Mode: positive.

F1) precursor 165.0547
main peaks [> 10 %]: 91.0546 [C7H7+] 111.0444 [C6H7O2+] 119.0856 123.0441 [C7H7O2+] 137.0598 [C8H9O2+] 137.0957 141.9782 165.0544 [precursor]
other peaks [≤ 10 %]: 81.0703 [C6H9+] 105.0338 [C7H5O+] 105.0702 109.0652 [C7H9O+] 120.0812 123.0529 138.0917 147.0804
Annotation: Ion formula C9H9O3+; adduct and structure open. Retention time: 68 s.

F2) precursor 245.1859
main peaks [> 10 %]: 86.0970 [C5H12N+] 220.0283 238.0390
other peaks [≤ 10 %]: 69.0707 [C5H9+] 93.0621 138.0304 210.0435 245.1828
Annotation: Ion C12H25N2O3+, likely [M+H]+ of C12H24N2O3; structure open. Likely class: Carboxylic acids and derivatives. Retention time: 92 s.
Chance of each structure for C12H24N2O3 [M+H]+: Isoleucylisoleucine, CCC(C)C(N)C(=O)NC(C(=O)O)C(C)CC (8%); H-Leu-Ile-OH, CCC(C)C(NC(=O)C(N)CC(C)C)C(=O)O (5%); Leucylleucine, CC(C)CC(N)C(=O)NC(CC(C)C)C(=O)O (5%); H-Ile-Leu-OH, CCC(C)C(N)C(=O)NC(CC(C)C)C(=O)O (4%); something else (78%)

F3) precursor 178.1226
main peaks [> 10 %]: 58.0658 [C3H8N+] 91.0547 [C7H7+] 119.0492 [C8H7O+] 178.1223 [precursor]
other peaks [≤ 10 %]: 98.9841 119.9347
Annotation: Ion formula C11H16NO+; adduct and structure open. Retention time: 101 s.
Chance of each structure for C11H16NO [M]+: (3-formylphenyl)methyl-trimethylazanium, C[N+](C)(C)Cc1cccc(C=O)c1 (34%); (2-formylphenyl)methyl-trimethylazanium, C[N+](C)(C)Cc1ccccc1C=O (27%); trimethyl(phenacyl)azanium, C[N+](C)(C)CC(=O)c1ccccc1 (16%); (4-formylphenyl)methyl-trimethylazanium, C[N+](C)(C)Cc1ccc(C=O)cc1 (4%); something else (19%)

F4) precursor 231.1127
main peaks [> 10 %]: 144.0807 [C10H10N+] 146.0962 [C10H12N+] 170.0965 [C12H12N+] 185.1073 [C12H13N2+] 231.1127 [precursor]
other peaks [≤ 10 %]: 91.8694 158.0959 [C11H12N+] 184.1329 187.1235 [C12H15N2+] 192.9105 195.0268 202.0861 [C12H12NO2+]
Annotation: Ion C13H15N2O2+, likely [M+H]+ of C13H14N2O2; structure open. Retention time: 103 s.

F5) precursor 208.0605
main peaks [> 10 %]: 149.0596 [C9H9O2+] 162.0547 [C9H8NO2+] 203.9379
other peaks [≤ 10 %]: 55.9860 192.9655
Annotation: Ion formula C10H10NO4+; adduct and structure open. Retention time: 113 s.

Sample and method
Sample origin: Rattus norvegicus
MS platform: Q Exactive
Sample metadata: treatment: prebiotic diet (GOS and polydextrose); method: C18 reverse phase, positive mode, Q Exactive; extract: methanol-water methanol-water (1:1); strain: Sprague Dawley; latitude and longitude as deposited: 42.06 N, 87.67 W; time: time point 2; material: feces
Dataset: ONR Primary - Stool and Plasma
Repository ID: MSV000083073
